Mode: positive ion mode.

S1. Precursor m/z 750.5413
184.073 / 999
185.077 / 119
203.179 / 32
361.273 / 285 = C23H37O3+
362.277 / 51
363.289 / 34
385.272 / 36
390.277 / 45
392.294 / 41
605.546 / 35
606.546 / 39
748.617 / 36
-> The ion is C43H77NO7P+. Class: Glycerophospholipids. Estimated probability 0.96. RT = 10.3 min

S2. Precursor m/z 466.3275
98.983 / 31
155.010 / 47 = C3H8O5P+
294.315 / 999 = C20H40N+ (C3H9O6P lost)
295.317 / 252
296.323 / 38
312.324 / 193 = C20H42NO+ (C3H7O5P lost)
313.326 / 45
392.294 / 39
-> The ion is C23H49NO6P+. Class: Glycerophospholipids. Estimated probability 1.00. RT = 7.6 min

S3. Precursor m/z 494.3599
84.081 / 32
155.011 / 52
322.346 / 999 = C22H44N+ (C3H9O6P lost)
323.349 / 239
340.358 / 235 = C22H46NO+ (C3H7O5P lost)
341.359 / 58
420.321 / 53 = C22H47NO4P+ (C3H6O2 lost)
494.363 / 88 = C25H53NO6P+ precursor
-> C25H52NO6P, seen as [M+H]+: LPE O-20:1. (ether lysophosphatidylethanolamine). RT = 8.4 min

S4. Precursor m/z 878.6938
184.073 / 999
185.075 / 35
508.376 / 31
532.374 / 48 = C28H55NO6P+
601.517 / 61 = C39H69O4+
603.534 / 158 = C39H71O4+
604.540 / 46
605.557 / 46
819.635 / 32
876.681 / 99
878.693 / 171 = C52H97NO7P+ precursor
-> ether phosphatidylcholine; PC O-44:5; C52H96NO7P; [M+H]+. RT = 7.7 min

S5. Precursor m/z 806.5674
146.981 / 148
184.072 / 999
185.075 / 70
337.269 / 47
467.245 / 31
601.524 / 42
603.530 / 46 = C39H71O4+
623.505 / 96
624.503 / 55
625.516 / 99
626.515 / 40
627.527 / 42
747.490 / 143 = C43H72O8P+ (C3H9N lost)
748.494 / 35
749.506 / 104 = C43H74O8P+ (C3H7N lost)
750.508 / 50
806.568 / 152 = C46H81NO8P+ precursor
-> C46H81NO8P+; most likely C46H80NO8P as [M+H]+. No structure assigned. Class: Glycerophospholipids. Estimated probability 0.92. RT = 8.5 min

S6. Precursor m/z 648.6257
83.084 / 72 = C6H11+
99.080 / 63 = C6H11O+
125.068 / 87
154.991 / 88
165.165 / 63
205.122 / 62 = C13H17O2+
223.052 / 73
252.268 / 216 = C17H34N+
253.275 / 71
264.268 / 999 = C18H34N+
265.277 / 113
266.285 / 94 = C18H36N+
282.280 / 153 = C18H36NO+
283.281 / 101
284.292 / 380
302.309 / 134
344.151 / 65
349.239 / 59
350.179 / 72
361.192 / 72
403.326 / 66
521.304 / 63
533.266 / 76
613.609 / 78
630.616 / 222 = C42H80NO2+ (H2O lost)
631.624 / 107
632.643 / 258
633.638 / 259
-> Lipid: Cer 18:1;O2/24:1 (C42H81NO3, [M+H]+). RT = 10.2 min

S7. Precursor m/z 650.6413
95.087 / 75
123.043 / 67 = C7H7O2+
123.115 / 53
181.087 / 53
181.123 / 63 = C11H17O2+
252.272 / 82
264.269 / 999 = C18H34N+
265.270 / 239
266.279 / 167
278.143 / 98
282.277 / 274 = C18H36NO+
283.279 / 95
284.297 / 211
285.295 / 196
293.140 / 81
302.306 / 143 = C18H40NO2+
303.313 / 54
331.333 / 74 = C24H43+
349.349 / 89
361.264 / 67
366.362 / 63
456.253 / 64
613.610 / 104
614.633 / 150
630.609 / 264
631.612 / 56
632.635 / 355 = C42H82NO2+ (H2O lost)
633.630 / 334
-> Level 3: Cer 18:1;O2/24:0 | C42H83NO3 | [M+H]+. RT = 10.2 min

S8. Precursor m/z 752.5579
95.084 / 60
97.102 / 54
109.100 / 38
129.061 / 37
147.116 / 68 = C11H15+
159.113 / 46
161.127 / 42
184.073 / 683
185.077 / 74
186.078 / 43
189.163 / 40
203.178 / 73 = C15H23+
266.283 / 52 = C18H36N+
269.227 / 49 = C20H29+
307.302 / 102
330.276 / 42
337.277 / 64
339.285 / 67
361.271 / 999 = C23H37O3+
362.273 / 155
363.285 / 115
364.264 / 49 = C25H34NO+
389.308 / 142 = C28H39N+•
390.302 / 75 = C24H40NO3+
392.290 / 221 = C20H43NO4P+
611.541 / 102 = C41H71O3+ (C2H8NO4P lost)
612.544 / 39
613.556 / 70 = C41H73O3+ (C2H6NO4P lost)
-> The ion is C43H79NO7P+. Class: Glycerophospholipids. Estimated probability 0.99. RT = 7.5 min

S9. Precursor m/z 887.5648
93.066 / 32
157.098 / 33
184.073 / 88
203.179 / 130 = C15H23+
265.255 / 33
267.274 / 44
268.264 / 31
269.219 / 50
283.017 / 209
285.279 / 36
339.285 / 39
341.304 / 284 = C21H41O3+
342.308 / 89
464.311 / 33
482.326 / 33
558.788 / 31
625.513 / 106
626.513 / 54
627.532 / 999 = C41H71O4+
628.539 / 328 = C41H72O4+•
629.538 / 179
630.536 / 70
757.491 / 31
885.557 / 43
-> C47H84O13P+; most likely C47H83O13P as [M+H]+. No structure assigned. Class: Glycerophospholipids. Estimated probability 0.94. RT = 7.4 min

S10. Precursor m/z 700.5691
252.268 / 163 = C17H34N+
264.268 / 999 = C18H34N+
265.269 / 192
282.281 / 162
283.283 / 34
339.288 / 185 = C21H39O3+
364.263 / 41 = C25H34NO+
502.493 / 41
504.509 / 34
520.505 / 107 = C34H66NO2+ (C6H12O6 lost)
521.509 / 58 = C38H65+ (C2H13NO8 lost)
682.563 / 36
-> Level 3: HexCer 18:1;O2/16:0 | C40H77NO8 | [M+H]+. RT = 11.2 min

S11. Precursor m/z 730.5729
184.073 / 999
307.300 / 33
337.274 / 145 = C21H37O3+
338.275 / 47
339.289 / 406 = C21H39O3+
340.291 / 103
390.278 / 35
392.294 / 86
587.537 / 39
589.556 / 32
-> The ion is C41H81NO7P+. Class: Glycerophospholipids. Estimated probability 1.00. RT = 10.2 min

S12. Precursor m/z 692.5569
104.104 / 60
109.097 / 52
137.059 / 52 = C8H9O2+
147.109 / 50
184.073 / 999
185.075 / 203
195.055 / 70
198.084 / 45
240.237 / 55
244.058 / 63 = C6H15NO7P+
250.138 / 46
266.282 / 60
291.160 / 56 = C17H23O4+
307.112 / 49
313.269 / 50
329.176 / 58
334.140 / 60
339.298 / 46
363.190 / 70 = C17H32O6P+
373.102 / 47
483.365 / 50
550.558 / 65
551.505 / 81 = C35H67O4+ (C3H12NO3P lost)
552.513 / 65
648.590 / 52
689.309 / 57
690.527 / 124
692.561 / 91 = C38H79NO7P+ precursor
-> Level 3: PC O-30:0 | C38H78NO7P | [M+H]+. RT = 8.8 min

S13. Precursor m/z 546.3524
86.096 / 72 = C5H12N+
104.110 / 119
109.067 / 41
123.081 / 57 = C8H11O+
137.035 / 56
146.992 / 50
167.105 / 45 = C8H16NaO2+
177.107 / 51
224.983 / 48
253.161 / 45
260.053 / 44
261.192 / 65
262.245 / 41
267.269 / 73 = C18H35O+
279.198 / 55
279.241 / 42
316.946 / 48
341.304 / 196 = C21H41O3+
342.303 / 56
379.156 / 39
381.063 / 52
443.246 / 79
457.294 / 47
461.264 / 50 = C21H43NaO7P+ (C5H11N lost)
487.279 / 999 = C23H45NaO7P+ (C3H9N lost)
488.280 / 137
489.291 / 46 = C23H47NaO7P+ (C3H7N lost)
546.351 / 57 = C26H54NNaO7P+ precursor
-> [M+Na]+ of LPC 18:0, C26H54NO7P. Estimated probability 0.93. RT = 7.5 min

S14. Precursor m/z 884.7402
184.073 / 999
185.077 / 136
340.296 / 39
341.302 / 127 = C21H41O3+
342.306 / 64
625.511 / 42 = C34H74O7P+
627.531 / 189
628.534 / 38
629.561 / 51 = C38H78O4P+
880.713 / 42
881.722 / 35
882.725 / 108
-> ether phosphatidylcholine; PC O-44:2; C52H102NO7P; [M+H]+. RT = 8.9 min

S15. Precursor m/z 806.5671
146.982 / 89
184.073 / 999
185.077 / 38
623.500 / 36
625.515 / 94
747.494 / 59 = C43H72O8P+ (C3H9N lost)
749.503 / 69
803.664 / 33
806.565 / 66 = C46H81NO8P+ precursor
-> C46H81NO8P+; most likely C46H80NO8P as [M+H]+. No structure assigned. Class: Glycerophospholipids. Estimated probability 0.94. RT = 9.7 min

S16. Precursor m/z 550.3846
104.107 / 261 = C5H14NO+
105.111 / 31
184.073 / 999
185.077 / 56
258.105 / 51
367.315 / 38
532.378 / 41 = C28H55NO6P+ (H2O lost)
550.385 / 179 = C28H57NO7P+ precursor
-> LPC 20:1, C28H56NO7P, [M+H]+; lysophosphatidylcholine by its class-specific fragments. The chain is known only by its carbons and double bonds. RT = 7.6 min

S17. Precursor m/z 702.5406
184.073 / 999
185.077 / 34
337.274 / 116 = C21H37O3+
339.290 / 201 = C21H39O3+
340.290 / 53
364.262 / 45
-> The ion is C39H77NO7P+. Class: Glycerophospholipids. Estimated probability 0.96. RT = 8.4 min

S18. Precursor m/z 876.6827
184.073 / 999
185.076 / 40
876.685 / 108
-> Lipid: PC O-44:6 (C52H94NO7P, [M+H]+). RT = 9.1 min

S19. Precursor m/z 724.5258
95.085 / 33
184.073 / 999
185.076 / 112
203.180 / 67 = C15H23+
266.282 / 37
269.223 / 30
279.270 / 93 = C19H35O+
337.272 / 125 = C21H37O3+
339.290 / 66 = C21H39O3+
361.273 / 613 = C23H37O3+
362.276 / 136
363.281 / 49
364.261 / 191
390.274 / 32
583.509 / 64 = C39H67O3+ (C2H8NO4P lost)
584.509 / 30
720.581 / 34
721.593 / 32
-> The ion is C41H75NO7P+. Class: Glycerophospholipids. Estimated probability 0.99. RT = 9.5 min

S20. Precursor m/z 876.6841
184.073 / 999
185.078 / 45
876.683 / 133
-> ether phosphatidylcholine; PC O-44:6; C52H94NO7P; [M+H]+. Sum composition; the individual chains are not resolved. RT = 9.7 min

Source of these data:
Sample origin: Homo sapiens
Mass spectrometer: maXis
Material: sputum
Method: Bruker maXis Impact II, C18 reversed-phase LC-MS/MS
Extract: ethyl acetate and methanol
Clinical group: cystic fibrosis
Project: Longitudinal CF Sputum Samples
